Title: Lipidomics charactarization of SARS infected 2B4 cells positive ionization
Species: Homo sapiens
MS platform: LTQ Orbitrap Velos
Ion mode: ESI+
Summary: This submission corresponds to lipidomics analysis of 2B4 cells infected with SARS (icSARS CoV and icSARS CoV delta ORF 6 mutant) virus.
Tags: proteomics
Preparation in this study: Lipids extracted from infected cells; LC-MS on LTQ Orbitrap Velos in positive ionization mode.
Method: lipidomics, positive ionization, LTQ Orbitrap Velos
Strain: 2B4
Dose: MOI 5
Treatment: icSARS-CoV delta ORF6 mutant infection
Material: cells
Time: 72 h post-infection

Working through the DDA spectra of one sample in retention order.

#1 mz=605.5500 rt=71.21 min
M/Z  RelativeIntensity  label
93.0696  101  C7H9+
95.0852  1000  C7H11+
96.0888  33
97.0647  33
97.1008  504  C7H13+
107.0852  97  C8H11+
109.1007  649  C8H13+
111.1164  270  C8H15+
121.1007  402  C9H13+
123.1163  333  C9H15+
125.1318  31
135.1162  412  C10H15+
137.1316  141  C10H17+
149.1320  166  C11H17+
151.1472  94  C11H19+
153.1272  47  C10H17O+
163.1475  114  C12H19+
165.1632  90  C12H21+
247.2407  122  C18H31+
249.2562  38
265.2512  233  C18H33O+
266.2544  34
267.2688  57
605.5466  943  C39H73O4+ precursor
-> The ion is C39H73O4+. Likely class: Glycerolipids.

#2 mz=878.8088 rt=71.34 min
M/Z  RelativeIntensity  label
95.0852  288  C7H11+
97.1008  142  C7H13+
109.1007  202  C8H13+
111.1161  71  C8H15+
121.1006  86  C9H13+
123.1164  95  C9H15+
125.1315  32
135.1163  62  C10H15+
137.1319  55  C10H17+
151.1478  49  C11H19+
184.0726  329
239.2359  110  C16H31O+
247.2411  45  C18H31+
265.2511  186  C18H33O+
267.2671  70  C18H35O+
313.2731  33
551.5009  81  C35H67O4+
577.5170  990  C37H69O4+
578.5223  87
579.5314  1000  C37H71O4+
604.5361  35
605.5469  891  C39H73O4+
-> Lipid: TG 52:1 (C55H104O6, [M+NH4]+).

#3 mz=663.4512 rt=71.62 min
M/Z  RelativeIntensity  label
439.2016  176  C26H32O4P+
495.2634  1000  C30H40O4P+
551.3264  522  C34H48O4P+
607.3884  136  C38H56O4P+ loss of C4H8
-> [M+H]+ of Tris(2,4-di-tert-butylphenyl)phosphate (C42H63O4P); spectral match. CC(C)(C)c1ccc(OP(=O)(Oc2ccc(C(C)(C)C)cc2C(C)(C)C)Oc2ccc(C(C)(C)C)cc2C(C)(C)C)c(C(C)(C)C)c1. Belongs to Organic acids and derivatives > Organic phosphoric acids and derivatives.

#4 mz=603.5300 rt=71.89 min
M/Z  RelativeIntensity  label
93.0695  152  C7H9+
95.0852  801  C7H11+
97.0646  30
97.1008  448  C7H13+
99.0803  33  C6H11O+
107.0851  169  C8H11+
109.1007  562  C8H13+
111.0798  35  C7H11O+
111.1164  237  C8H15+
121.1006  469  C9H13+
123.1163  266  C9H15+
125.0956  26
125.1317  29
133.1004  29
135.1162  532  C10H15+
137.1316  95  C10H17+
139.1114  42  C9H15O+
149.1317  248  C11H17+
151.1473  90  C11H19+
153.1270  65  C10H17O+
161.1319  26
163.1472  119  C12H19+
165.1630  92  C12H21+
177.1627  64  C13H21+
247.2406  187  C18H31+
263.2365  32
265.2513  442  C18H33O+
603.5319  1000  C39H71O4+ precursor
-> C39H71O4+; most likely C39H72O5 as [M+H-H2O]+. No structure assigned. Likely class: Glycerolipids.

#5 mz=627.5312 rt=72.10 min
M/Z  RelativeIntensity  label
91.0539  681  C7H7+
93.0695  376  C7H9+
95.0852  1000  C7H11+
97.0646  79  C6H9O+
97.1006  301  C7H13+
105.0695  469  C8H9+
107.0849  240  C8H11+
109.1006  471  C8H13+
111.1165  82  C8H15+
117.0692  209  C9H9+
119.0850  600  C9H11+
121.1007  256  C9H13+
123.1163  202  C9H15+
129.0689  84  C10H9+
131.0848  255  C10H11+
133.1004  444  C10H13+
135.1161  120  C10H15+
137.1312  74  C10H17+
143.0848  71  C11H11+
145.1005  140  C11H13+
147.1159  193  C11H15+
157.1003  120  C12H13+
159.1158  61  C12H15+
161.1316  102  C12H17+
171.1160  111  C13H15+
175.1475  104  C13H19+
203.1787  143  C15H23+
341.3033  703  C21H41O3+
-> C41H71O4+; most likely C41H72O5 as [M+H-H2O]+. No structure assigned. Likely class: Glycerolipids.

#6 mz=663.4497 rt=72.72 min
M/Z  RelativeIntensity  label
95.0852  47
97.1008  34
109.1006  35
439.2011  230  C26H32O4P+
495.2632  1000  C30H40O4P+
551.3260  462  C34H48O4P+
607.3889  111  C38H56O4P+ loss of C4H8
-> Level 2: Tris(2,4-di-tert-butylphenyl)phosphate | C42H63O4P | [M+H]+ | CC(C)(C)c1ccc(OP(=O)(Oc2ccc(C(C)(C)C)cc2C(C)(C)C)Oc2ccc(C(C)(C)C)cc2C(C)(C)C)c(C(C)(C)C)c1. Belongs to Organic acids and derivatives / Organic phosphoric acids and derivatives.

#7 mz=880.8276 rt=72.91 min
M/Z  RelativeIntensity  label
95.0852  222  C7H11+
97.1007  107  C7H13+
109.1007  153  C8H13+
111.1163  55  C8H15+
123.1163  118  C9H15+
137.1315  47  C10H17+
184.0725  116
239.2357  112  C16H31O+
267.2669  62  C18H35O+
551.5014  382  C35H67O4+
579.5315  875  C37H71O4+
607.5633  1000  C39H75O4+
-> triacylglycerol; TG 52:0; C55H106O6; [M+NH4]+.

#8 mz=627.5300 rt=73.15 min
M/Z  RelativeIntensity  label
91.0540  249  C7H7+
93.0697  169  C7H9+
95.0853  474  C7H11+
97.1008  149  C7H13+
105.0696  216  C8H9+
107.0851  103  C8H11+
109.1008  269  C8H13+
111.1164  75  C8H15+
117.0694  84  C9H9+
119.0851  297  C9H11+
121.1007  138  C9H13+
123.1164  126  C9H15+
129.0695  46  C10H9+
131.0851  131  C10H11+
133.1008  230  C10H13+
135.1162  83  C10H15+
137.1318  64  C10H17+
143.0851  48  C11H11+
145.1006  79  C11H13+
147.1163  107  C11H15+
161.1316  66  C12H17+
171.1162  60  C13H15+
175.1470  53  C13H19+
203.1787  169  C15H23+
269.2249  48  C20H29+
341.3036  1000  C21H41O3+
395.3135  79  C24H43O4+
627.5313  143  C41H71O4+ precursor
-> C41H71O4+; most likely C41H72O5 as [M+H-H2O]+. No structure assigned. Likely class: Glycerolipids.

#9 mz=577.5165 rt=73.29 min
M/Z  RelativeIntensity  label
93.0696  157  C7H9+
95.0852  1000  C7H11+
97.1009  401  C7H13+
107.0850  150  C8H11+
109.1007  598  C8H13+
111.1164  130  C8H15+
121.1007  355  C9H13+
123.1163  225  C9H15+
135.1163  309  C10H15+
137.1318  96  C10H17+
149.1320  126  C11H17+
151.1474  48  C11H19+
163.1477  60  C12H19+
247.2397  32
265.2523  62  C18H33O+
577.5176  44  C37H69O4+ precursor
-> The ion is C37H69O4+. Likely class: Glycerolipids.

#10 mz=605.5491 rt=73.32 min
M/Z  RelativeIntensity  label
93.0695  73  C7H9+
95.0852  682  C7H11+
97.1008  455  C7H13+
107.0850  90  C8H11+
109.1007  478  C8H13+
111.0802  22
111.1164  208  C8H15+
113.0955  22
121.1006  289  C9H13+
123.1163  260  C9H15+
125.1320  35  C9H17+
135.1161  315  C10H15+
137.1318  116  C10H17+
149.1317  147  C11H17+
151.1474  84  C11H19+
153.1263  44  C10H17O+
163.1471  62  C12H19+
165.1628  42  C12H21+
179.1786  25
247.2406  110  C18H31+
249.2570  24
265.2514  229  C18H33O+
267.2676  80  C18H35O+
605.5460  1000  C39H73O4+ precursor
-> The ion is C39H73O4+. Likely class: Glycerolipids.

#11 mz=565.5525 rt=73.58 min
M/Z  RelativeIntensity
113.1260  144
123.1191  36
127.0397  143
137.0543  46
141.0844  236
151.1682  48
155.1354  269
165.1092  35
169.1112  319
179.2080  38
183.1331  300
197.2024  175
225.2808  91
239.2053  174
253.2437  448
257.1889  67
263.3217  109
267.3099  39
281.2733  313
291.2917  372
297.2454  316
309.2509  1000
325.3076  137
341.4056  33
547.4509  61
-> No confident match or formula.

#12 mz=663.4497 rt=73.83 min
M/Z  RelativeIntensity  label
439.2011  204  C26H32O4P+
495.2633  1000  C30H40O4P+
551.3262  427  C34H48O4P+
607.3880  94  C38H56O4P+ loss of C4H8
-> Neutral formula C42H63O4P ([M+H]+); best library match Tris(2,4-di-tert-butylphenyl)phosphate, SMILES CC(C)(C)c1ccc(OP(=O)(Oc2ccc(C(C)(C)C)cc2C(C)(C)C)Oc2ccc(C(C)(C)C)cc2C(C)(C)C)c(C(C)(C)C)c1. Isomers are not excluded. Belongs to Organic phosphoric acids and derivatives.

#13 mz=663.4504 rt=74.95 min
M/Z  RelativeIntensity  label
439.2011  183  C26H32O4P+
495.2631  1000  C30H40O4P+
551.3260  494  C34H48O4P+
607.3885  151  C38H56O4P+ loss of C4H8
-> Neutral formula C42H63O4P ([M+H]+); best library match Tris(2,4-di-tert-butylphenyl)phosphate, SMILES CC(C)(C)c1ccc(OP(=O)(Oc2ccc(C(C)(C)C)cc2C(C)(C)C)Oc2ccc(C(C)(C)C)cc2C(C)(C)C)c(C(C)(C)C)c1. Class: Organic acids and derivatives > Organic phosphoric acids and derivatives.

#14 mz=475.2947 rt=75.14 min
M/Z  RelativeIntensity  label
119.0857  51  C9H11+
251.0457  87  C12H12O4P+
307.1078  518  C16H20O4P+
311.8603  33
343.0717  35
363.1699  1000  C20H28O4P+
385.1811  37
401.4474  37
412.2196  37
419.2323  734  C24H36O4P+ loss of C4H8
-> C28H44O4P+; most likely C28H43O4P as [M+H]+. No structure assigned. Likely class: Organic phosphoric acids and derivatives.
Structure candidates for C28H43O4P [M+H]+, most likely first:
  bis(2,4-ditert-butylphenyl) hydrogen phosphate, CC(C)(C)c1ccc(OP(=O)(O)Oc2ccc(C(C)(C)C)cc2C(C)(C)C)c(C(C)(C)C)c1 0.35
  not listed 0.65

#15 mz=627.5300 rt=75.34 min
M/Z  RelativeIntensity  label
91.0540  168  C7H7+
93.0695  140  C7H9+
95.0852  318  C7H11+
97.1008  124  C7H13+
105.0694  134  C8H9+
107.0850  67  C8H11+
109.1006  199  C8H13+
111.1165  47  C8H15+
117.0693  69  C9H9+
119.0850  242  C9H11+
121.1006  96  C9H13+
123.1163  117  C9H15+
131.0849  85  C10H11+
133.1006  193  C10H13+
135.1159  53  C10H15+
137.1320  47  C10H17+
145.1003  49  C11H13+
147.1161  84  C11H15+
161.1315  50  C12H17+
171.1160  60  C13H15+
175.1470  42  C13H19+
185.1315  38
203.1782  145  C15H23+
267.2671  38
269.2255  50  C20H29+
341.3032  1000  C21H41O3+
395.3147  76  C24H43O4+
627.5323  199  C41H71O4+ precursor
-> C41H71O4+; most likely C41H72O5 as [M+H-H2O]+. No structure assigned. Likely class: Glycerolipids.

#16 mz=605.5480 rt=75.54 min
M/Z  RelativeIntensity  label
93.0695  94  C7H9+
95.0852  1000  C7H11+
97.1009  525  C7H13+
107.0852  98  C8H11+
109.1008  673  C8H13+
111.1164  258  C8H15+
121.1008  402  C9H13+
123.1164  325  C9H15+
125.1315  53  C9H17+
135.1163  361  C10H15+
137.1318  156  C10H17+
149.1320  186  C11H17+
151.1476  92  C11H19+
153.1269  45  C10H17O+
163.1474  84  C12H19+
165.1631  53  C12H21+
247.2410  133  C18H31+
249.2578  31
265.2515  275  C18H33O+
267.2664  67  C18H35O+
605.5473  851  C39H73O4+ precursor
-> The ion is C39H73O4+. Likely class: Glycerolipids.

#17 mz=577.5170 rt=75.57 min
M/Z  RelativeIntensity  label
93.0696  117  C7H9+
95.0852  1000  C7H11+
97.1008  418  C7H13+
107.0850  111  C8H11+
109.1007  603  C8H13+
111.1163  134  C8H15+
121.1005  350  C9H13+
123.1162  245  C9H15+
135.1161  329  C10H15+
137.1318  86  C10H17+
139.1103  31
149.1317  143  C11H17+
151.1474  46  C11H19+
163.1473  58  C12H19+
165.1627  42  C12H21+
239.2341  40
247.2407  56  C18H31+
265.2515  55  C18H33O+
577.5099  99  C37H69O4+ precursor
-> The ion is C37H69O4+. Likely class: Glycerolipids.

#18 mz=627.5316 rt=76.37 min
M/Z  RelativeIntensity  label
91.0538  181  C7H7+
93.0695  128  C7H9+
95.0852  377  C7H11+
97.1009  115  C7H13+
105.0693  135  C8H9+
107.0849  89  C8H11+
109.1007  183  C8H13+
111.1163  59  C8H15+
117.0694  74  C9H9+
119.0849  222  C9H11+
121.1006  94  C9H13+
123.1162  101  C9H15+
131.0847  94  C10H11+
133.1006  186  C10H13+
135.1165  51  C10H15+
137.1318  71  C10H17+
143.0850  45  C11H11+
145.1002  48  C11H13+
147.1158  81  C11H15+
157.1005  61  C12H13+
161.1317  45  C12H17+
171.1158  66  C13H15+
185.1311  43  C14H17+
203.1784  177  C15H23+
269.2248  58  C20H29+
341.3031  1000  C21H41O3+
395.3138  83  C24H43O4+
627.5308  206  C41H71O4+ precursor
-> C41H71O4+; most likely C41H72O5 as [M+H-H2O]+. No structure assigned. Likely class: Glycerolipids.

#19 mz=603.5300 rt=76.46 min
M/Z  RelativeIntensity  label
93.0696  214  C7H9+
95.0852  1000  C7H11+
97.1009  449  C7H13+
99.0799  40
107.0854  188  C8H11+
109.1007  652  C8H13+
111.0802  47  C7H11O+
111.1164  236  C8H15+
121.1006  552  C9H13+
123.1165  328  C9H15+
135.1163  568  C10H15+
137.1320  132  C10H17+
139.1118  43  C9H15O+
149.1318  246  C11H17+
151.1475  96  C11H19+
153.1268  59  C10H17O+
163.1475  114  C12H19+
165.1628  40
191.1782  51  C14H23+
218.0184  37
247.2407  190  C18H31+
258.9986  37
262.3072  39
263.2378  36
265.2519  297  C18H33O+
563.8149  35
601.1795  38
603.5315  509  C39H71O4+ precursor
-> C39H71O4+; most likely C39H72O5 as [M+H-H2O]+. No structure assigned. Likely class: Glycerolipids.

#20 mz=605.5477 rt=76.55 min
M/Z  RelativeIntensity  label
93.0695  71  C7H9+
95.0852  617  C7H11+
97.1008  347  C7H13+
107.0851  48  C8H11+
109.1007  378  C8H13+
111.1163  157  C8H15+
121.1006  216  C9H13+
123.1163  206  C9H15+
125.1318  28  C9H17+
135.1162  234  C10H15+
137.1318  106  C10H17+
139.1109  20
149.1317  129  C11H17+
151.1471  54  C11H19+
153.1265  28  C10H17O+
163.1469  49  C12H19+
165.1628  45  C12H21+
167.1426  21
177.1626  20
247.2408  88  C18H31+
249.2577  30
265.2512  227  C18H33O+
267.2672  69  C18H35O+
605.5468  1000  C39H73O4+ precursor
-> C39H73O4+; most likely C39H74O5 as [M+H-H2O]+. No structure assigned. Likely class: Glycerolipids.

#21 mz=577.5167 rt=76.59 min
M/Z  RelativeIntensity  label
93.0695  53  C7H9+
95.0852  722  C7H11+
97.1008  346  C7H13+
107.0850  66  C8H11+
109.1007  496  C8H13+
111.1164  133  C8H15+
113.0962  31  C7H13O+
121.1006  275  C9H13+
123.1162  240  C9H15+
125.1321  40  C9H17+
135.1161  253  C10H15+
137.1318  123  C10H17+
149.1318  146  C11H17+
151.1471  90  C11H19+
163.1476  60  C12H19+
165.1631  62  C12H21+
221.2247  32  C16H29+
239.2357  134  C16H31O+
247.2408  107  C18H31+
265.2514  216  C18H33O+
577.5163  1000  C37H69O4+ precursor
-> The ion is C37H69O4+. Likely class: Glycerolipids.

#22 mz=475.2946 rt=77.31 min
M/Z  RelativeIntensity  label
135.9754  58
137.8520  57
245.8251  64
251.0459  453  C12H12O4P+
263.1177  67
270.9972  61
277.7215  67
281.1577  63
289.2299  67
299.8048  58
307.1077  1000  C16H20O4P+
327.3488  66
363.1695  884  C20H28O4P+
368.7923  75
419.2331  621  C24H36O4P+ loss of C4H8
449.3237  64
-> C28H44O4P+; most likely C28H43O4P as [M+H]+. No structure assigned. Likely class: Organic phosphoric acids and derivatives.
Structure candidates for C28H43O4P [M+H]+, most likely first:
  bis(2,4-ditert-butylphenyl) hydrogen phosphate, CC(C)(C)c1ccc(OP(=O)(O)Oc2ccc(C(C)(C)C)cc2C(C)(C)C)c(C(C)(C)C)c1 0.35
  not listed 0.65
